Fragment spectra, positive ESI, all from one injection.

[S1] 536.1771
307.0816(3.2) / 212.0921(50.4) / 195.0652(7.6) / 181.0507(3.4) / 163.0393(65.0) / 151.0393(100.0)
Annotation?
The ion is C25H30NO12+. Retention time: 144 s.
Peak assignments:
  212.0921 C10H14NO4+
  195.0652 C10H11O4+
  163.0393 C9H7O3+
  151.0393 C8H7O3+

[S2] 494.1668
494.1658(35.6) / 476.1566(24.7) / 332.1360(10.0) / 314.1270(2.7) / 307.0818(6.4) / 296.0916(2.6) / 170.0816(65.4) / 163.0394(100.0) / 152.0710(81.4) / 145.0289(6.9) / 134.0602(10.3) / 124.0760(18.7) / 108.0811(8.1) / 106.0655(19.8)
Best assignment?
C23H28NO11+; most likely C23H27NO11 as [M+H]+. No structure assigned. Retention time: 117 s.
Peak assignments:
  494.1658 C23H28NO11+ (precursor)
  476.1566 C23H26NO10+ loss of H2O
  307.0818 C15H15O7+
  170.0816 C8H12NO3+
  163.0394 C9H7O3+
  152.0710 C8H10NO2+
  145.0289 C9H5O2+
  134.0602 C8H8NO+
  124.0760 C7H10NO+
  108.0811 C7H10N+
  106.0655 C7H8N+
Candidates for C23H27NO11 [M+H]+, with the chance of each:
  Cc1ncc(COC2OC(COC(=O)C=Cc3ccc(O)c(O)c3)C(O)C(O)C2O)c(CO)c1O (in silico) 0.13
  none of these 0.87

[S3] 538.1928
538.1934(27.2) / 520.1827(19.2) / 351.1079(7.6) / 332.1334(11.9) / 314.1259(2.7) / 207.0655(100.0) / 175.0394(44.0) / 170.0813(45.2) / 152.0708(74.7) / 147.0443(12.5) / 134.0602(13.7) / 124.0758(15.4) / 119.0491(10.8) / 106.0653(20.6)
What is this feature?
C25H32NO12+; most likely C25H31NO12 as [M+H]+. No structure assigned. Retention time: 135 s.
Peak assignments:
  538.1934 C25H32NO12+ (precursor)
  520.1827 C25H30NO11+ loss of H2O
  351.1079 C17H19O8+
  332.1334 C14H22NO8+
  207.0655 C11H11O4+
  175.0394 C10H7O3+
  170.0813 C8H12NO3+
  152.0708 C8H10NO2+
  147.0443 C9H7O2+
  134.0602 C8H8NO+
  124.0758 C7H10NO+
  119.0491 C8H7O+
  106.0653 C7H8N+
Candidates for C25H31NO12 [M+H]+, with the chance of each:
  COc1cc(C=CC(=O)OCC2OC(OCc3cnc(C)c(O)c3CO)C(O)C(O)C2O)cc(OC)c1O (in silico) 0.19
  none of these 0.81

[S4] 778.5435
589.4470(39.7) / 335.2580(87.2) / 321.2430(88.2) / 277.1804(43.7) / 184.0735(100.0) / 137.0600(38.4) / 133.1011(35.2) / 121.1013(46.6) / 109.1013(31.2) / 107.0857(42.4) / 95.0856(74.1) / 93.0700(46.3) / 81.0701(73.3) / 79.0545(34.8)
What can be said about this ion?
Precursor ion composition C44H76NO10+; no structure assigned. Retention time: 362 s.
Peak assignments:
  589.4470 C36H61O6+
  335.2580 C21H35O3+
  321.2430 C20H33O3+
  277.1804 C17H25O3+
  184.0735 C9H12O4+•
  137.0600 C8H9O2+
  133.1011 C10H13+
  121.1013 C9H13+
  109.1013 C8H13+
  107.0857 C8H11+
  95.0856 C7H11+
  93.0700 C7H9+
  81.0701 C6H9+
  79.0545 C6H7+

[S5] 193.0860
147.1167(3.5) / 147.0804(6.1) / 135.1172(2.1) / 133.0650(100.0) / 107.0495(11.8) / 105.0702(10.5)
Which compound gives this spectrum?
The ion is C11H13O3+. Retention time: 157 s.
Peak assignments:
  147.0804 C10H11O+ loss of CH2O2
  133.0650 C9H9O+ loss of C2H4O2
  107.0495 C7H7O+ loss of C4H6O2
  105.0702 C8H9+ loss of C3H4O3

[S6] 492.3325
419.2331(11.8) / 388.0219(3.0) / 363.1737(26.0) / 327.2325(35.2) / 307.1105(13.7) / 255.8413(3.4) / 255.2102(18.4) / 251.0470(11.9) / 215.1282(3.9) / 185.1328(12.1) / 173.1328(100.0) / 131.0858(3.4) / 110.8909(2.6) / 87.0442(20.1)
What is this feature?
C28H46NO6+; most likely C28H42O6 as [M+NH4]+. No structure assigned. Class: Prenol lipids. Retention time: 336 s.
Peak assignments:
  327.2325 C22H31O2+
  255.2102 C19H27+
  185.1328 C14H17+
  173.1328 C13H17+
  87.0442 C4H7O2+
Candidates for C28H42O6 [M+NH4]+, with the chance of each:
  CC(=O)OCCOCCOCCOC(=O)C1(C)CCCC2(C)c3ccc(C(C)C)cc3CCC12 (in silico) 0.23
  none of these 0.77

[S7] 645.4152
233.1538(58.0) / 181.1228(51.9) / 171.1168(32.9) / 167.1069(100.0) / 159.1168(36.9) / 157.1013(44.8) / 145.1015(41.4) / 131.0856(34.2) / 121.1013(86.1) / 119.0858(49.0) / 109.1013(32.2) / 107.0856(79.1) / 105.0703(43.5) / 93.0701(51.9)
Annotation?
Best ion formula, uncertain: C41H57O6+. Retention time: 335 s.
Peak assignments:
  233.1538 C15H21O2+
  181.1228 C11H17O2+
  171.1168 C13H15+
  167.1069 C10H15O2+
  159.1168 C12H15+
  157.1013 C12H13+
  145.1015 C11H13+
  131.0856 C10H11+
  121.1013 C9H13+
  119.0858 C9H11+
  109.1013 C8H13+
  107.0856 C8H11+
  105.0703 C8H9+
  93.0701 C7H9+

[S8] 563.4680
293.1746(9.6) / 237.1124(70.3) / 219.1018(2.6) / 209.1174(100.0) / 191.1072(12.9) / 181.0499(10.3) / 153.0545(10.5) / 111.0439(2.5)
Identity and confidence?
The ion is C35H63O5+. Retention time: 442 s.
Peak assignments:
  293.1746 C17H25O4+
  237.1124 C13H17O4+
  209.1174 C12H17O3+
  191.1072 C12H15O2+
  181.0499 C9H9O4+
  153.0545 C8H9O3+

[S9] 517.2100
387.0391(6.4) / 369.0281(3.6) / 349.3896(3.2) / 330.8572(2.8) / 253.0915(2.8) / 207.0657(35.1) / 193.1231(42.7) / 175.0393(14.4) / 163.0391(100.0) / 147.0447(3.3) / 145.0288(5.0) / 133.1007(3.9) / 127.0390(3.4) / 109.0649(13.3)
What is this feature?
The ion is C27H33O10+. Retention time: 157 s.
Peak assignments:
  207.0657 C11H11O4+
  193.1231 C12H17O2+
  175.0393 C10H7O3+
  163.0391 C9H7O3+
  145.0288 C9H5O2+
  109.0649 C7H9O+

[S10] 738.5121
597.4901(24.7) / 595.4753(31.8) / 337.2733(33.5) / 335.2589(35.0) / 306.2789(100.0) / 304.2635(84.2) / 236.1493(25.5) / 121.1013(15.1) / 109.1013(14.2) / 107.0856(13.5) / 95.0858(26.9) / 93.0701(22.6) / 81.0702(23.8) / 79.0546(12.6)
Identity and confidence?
C41H73NO8P+; most likely C41H72NO8P as [M+H]+. No structure assigned. Retention time: 323 s.
Peak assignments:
  597.4901 C39H65O4+
  595.4753 C39H63O4+
  337.2733 C21H37O3+
  335.2589 C21H35O3+
  306.2789 C20H36NO+
  304.2635 C20H34NO+
  236.1493 C10H22NO5+
  121.1013 C9H13+
  109.1013 C8H13+
  107.0856 C8H11+
  95.0858 C7H11+
  93.0701 C7H9+
  81.0702 C6H9+
  79.0546 C6H7+
Candidates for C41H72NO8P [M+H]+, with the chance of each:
  CCC=CCC=CCC=CCCCCCCCC(=O)OCC(O)COP(=O)(O)OCCNC(=O)CCCCCCCC=CCC=CCCCCC 0.30
  none of these 0.70

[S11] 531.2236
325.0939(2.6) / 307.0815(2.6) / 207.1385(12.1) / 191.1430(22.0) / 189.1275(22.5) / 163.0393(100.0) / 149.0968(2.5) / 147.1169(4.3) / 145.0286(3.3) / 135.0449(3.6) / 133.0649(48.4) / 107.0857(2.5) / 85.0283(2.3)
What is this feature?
The ion is C28H35O10+. Retention time: 180 s.
Peak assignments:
  207.1385 C13H19O2+
  191.1430 C13H19O+
  189.1275 C13H17O+
  163.0393 C9H7O3+
  147.1169 C11H15+
  133.0649 C9H9O+

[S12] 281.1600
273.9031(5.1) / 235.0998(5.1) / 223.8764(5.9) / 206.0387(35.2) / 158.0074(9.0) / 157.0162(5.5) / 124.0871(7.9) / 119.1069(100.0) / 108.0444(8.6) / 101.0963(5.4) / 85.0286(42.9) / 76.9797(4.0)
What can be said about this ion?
C12H25O7+; most likely C12H24O7 as [M+H]+. No structure assigned. Retention time: 116 s.
Peak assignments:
  119.1069 C6H15O2+
  101.0963 C6H13O+
  85.0286 C4H5O2+

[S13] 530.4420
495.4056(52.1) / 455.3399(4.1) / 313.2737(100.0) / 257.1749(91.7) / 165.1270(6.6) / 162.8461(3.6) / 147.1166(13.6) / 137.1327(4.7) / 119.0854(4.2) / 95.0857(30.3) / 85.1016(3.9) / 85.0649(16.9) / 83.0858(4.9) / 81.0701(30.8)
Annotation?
The ion is C30H60NO6+. Retention time: 364 s.
Peak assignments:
  495.4056 C30H55O5+ loss of H2O + NH3
  313.2737 C19H37O3+
  257.1749 C14H25O4+
  165.1270 C11H17O+
  147.1166 C11H15+
  137.1327 C10H17+
  119.0854 C9H11+
  95.0857 C7H11+
  85.0649 C5H9O+
  83.0858 C6H11+
  81.0701 C6H9+

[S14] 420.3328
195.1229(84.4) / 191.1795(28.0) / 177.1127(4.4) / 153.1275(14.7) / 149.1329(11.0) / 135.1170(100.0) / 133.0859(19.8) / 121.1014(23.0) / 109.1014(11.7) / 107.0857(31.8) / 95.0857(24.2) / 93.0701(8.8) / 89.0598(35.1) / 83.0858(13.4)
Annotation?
C22H46NO6+; most likely C22H42O6 as [M+NH4]+. No structure assigned. Retention time: 288 s.
Peak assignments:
  195.1229 C8H19O5+
  191.1795 C14H23+
  153.1275 C10H17O+
  149.1329 C11H17+
  135.1170 C10H15+
  121.1014 C9H13+
  109.1014 C8H13+
  107.0857 C8H11+
  95.0857 C7H11+
  93.0701 C7H9+
  83.0858 C6H11+

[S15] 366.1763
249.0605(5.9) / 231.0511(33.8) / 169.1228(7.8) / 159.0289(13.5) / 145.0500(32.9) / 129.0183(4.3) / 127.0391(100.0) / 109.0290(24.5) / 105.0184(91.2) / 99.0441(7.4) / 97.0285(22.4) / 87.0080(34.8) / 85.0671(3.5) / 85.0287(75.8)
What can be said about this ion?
C15H28NO9+; most likely C15H24O9 as [M+NH4]+. No structure assigned. Retention time: 143 s.
Peak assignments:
  249.0605 C9H13O8+
  169.1228 C10H17O2+
  159.0289 C6H7O5+
  145.0500 C6H9O4+
  129.0183 C5H5O4+
  127.0391 C6H7O3+
  109.0290 C6H5O2+
  105.0184 C3H5O4+
  99.0441 C5H7O2+
  97.0285 C5H5O2+
  87.0080 C3H3O3+
  85.0287 C4H5O2+
Candidates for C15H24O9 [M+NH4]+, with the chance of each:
  CCC=CCCOC1OC(COC(=O)CC(=O)O)C(O)C(O)C1O 0.43
  none of these 0.57

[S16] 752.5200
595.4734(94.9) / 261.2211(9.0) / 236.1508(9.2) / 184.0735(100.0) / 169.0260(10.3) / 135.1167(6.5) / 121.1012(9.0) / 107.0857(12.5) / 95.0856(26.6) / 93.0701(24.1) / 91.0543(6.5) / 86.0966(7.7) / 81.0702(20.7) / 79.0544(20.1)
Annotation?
Lipid: PC 34:5 (C42H74NO8P, [M+H]+). Retention time: 330 s.
Peak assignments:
  595.4734 C39H63O4+
  261.2211 C18H29O+
  184.0735 C5H15NO4P+
  169.0260 C4H10O5P+
  135.1167 C10H15+
  121.1012 C9H13+
  107.0857 C8H11+
  95.0856 C7H11+
  93.0701 C7H9+
  91.0543 C7H7+
  86.0966 C5H12N+
  81.0702 C6H9+
  79.0544 C6H7+

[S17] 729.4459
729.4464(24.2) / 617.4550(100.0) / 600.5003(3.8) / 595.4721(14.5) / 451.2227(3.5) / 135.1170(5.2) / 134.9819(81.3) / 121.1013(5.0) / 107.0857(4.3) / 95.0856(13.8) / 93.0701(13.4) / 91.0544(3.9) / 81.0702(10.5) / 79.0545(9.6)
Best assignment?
CCC=CCC=CCC=CCCCCCCCC(=O)OCC(COP(=O)(O)OC)OC(=O)CCCCCCCC=CCC=CCC=CCC or a close isomer (C40H67O8P, [M+Na]+). Class: Glycerophospholipids. Retention time: 425 s.
Peak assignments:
  729.4464 C40H67NaO8P+ (precursor)
  135.1170 C10H15+
  134.9819 CH5NaO4P+
  121.1013 C9H13+
  107.0857 C8H11+
  95.0856 C7H11+
  93.0701 C7H9+
  81.0702 C6H9+
  79.0545 C6H7+
Candidates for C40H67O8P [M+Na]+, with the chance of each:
  CCC=CCC=CCC=CCCCCCCCC(=O)OCC(COP(=O)(O)OC)OC(=O)CCCCCCCC=CCC=CCC=CCC 0.38
  CCC=CCC=CCC=CCC=CCCCCCCC(=O)OC(COC(=O)CCCCCCCC=CCC=CCCC)COP(=O)(O)OC 0.07
  none of these 0.55

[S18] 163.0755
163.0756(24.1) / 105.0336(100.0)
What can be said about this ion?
C10H11O2+; most likely C10H10O2 as [M+H]+. No structure assigned. Retention time: 317 s.
Peak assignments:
  163.0756 C10H11O2+ (precursor)
  105.0336 C7H5O+ loss of C3H6O
Candidates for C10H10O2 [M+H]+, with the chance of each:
  Allyl benzoate, C=CCOC(=O)c1ccccc1 0.18
  Benzoylacetone, CC(=O)CC(=O)c1ccccc1 0.18
  1-(7-methoxycyclohepta-1,3,4,6-tetraen-1-yl)ethanone, COC1=CC=C=CC=C1C(C)=O 0.15
  none of these 0.49

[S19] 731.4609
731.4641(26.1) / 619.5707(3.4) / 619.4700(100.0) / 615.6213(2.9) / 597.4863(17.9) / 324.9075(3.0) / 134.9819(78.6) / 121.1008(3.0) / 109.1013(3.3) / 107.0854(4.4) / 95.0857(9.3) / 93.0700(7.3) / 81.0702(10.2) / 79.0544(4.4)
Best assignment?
C40H69NaO8P+; most likely C40H69O8P as [M+Na]+. No structure assigned. Retention time: 419 s.
Peak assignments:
  731.4641 C40H69NaO8P+ (precursor)
  134.9819 CH5NaO4P+
  107.0854 C8H11+
  95.0857 C7H11+
  93.0700 C7H9+
  81.0702 C6H9+
  79.0544 C6H7+
Candidates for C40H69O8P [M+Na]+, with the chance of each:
  CCC=CCC=CCC=CCCCCCCCC(=O)OC(COC(=O)CCCCCCCC=CCC=CCCCCC)COP(=O)(O)OC 0.30
  CCC=CCC=CCC=CCCCCCCCCCC(=O)OC(COC(=O)CCCCCCCC=CCC=CCCC)COP(=O)(O)OC 0.07
  none of these 0.63

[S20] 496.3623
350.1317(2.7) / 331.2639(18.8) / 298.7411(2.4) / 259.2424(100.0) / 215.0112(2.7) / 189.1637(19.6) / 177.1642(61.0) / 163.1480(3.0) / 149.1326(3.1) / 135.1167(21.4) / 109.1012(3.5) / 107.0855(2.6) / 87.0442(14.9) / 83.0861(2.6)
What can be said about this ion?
C28H50NO6+; most likely C28H46O6 as [M+NH4]+. No structure assigned. Retention time: 351 s.
Peak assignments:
  331.2639 C22H35O2+
  259.2424 C19H31+
  189.1637 C14H21+
  177.1642 C13H21+
  135.1167 C10H15+
  87.0442 C4H7O2+

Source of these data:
Sample origin: Cucumis melo
Mass spectrometer: Q Exactive
Treatment: Pseudomonas 1606 and 3610 together
Material: leaf 2
Project: bacterized plants
Tags: Bacterized plants
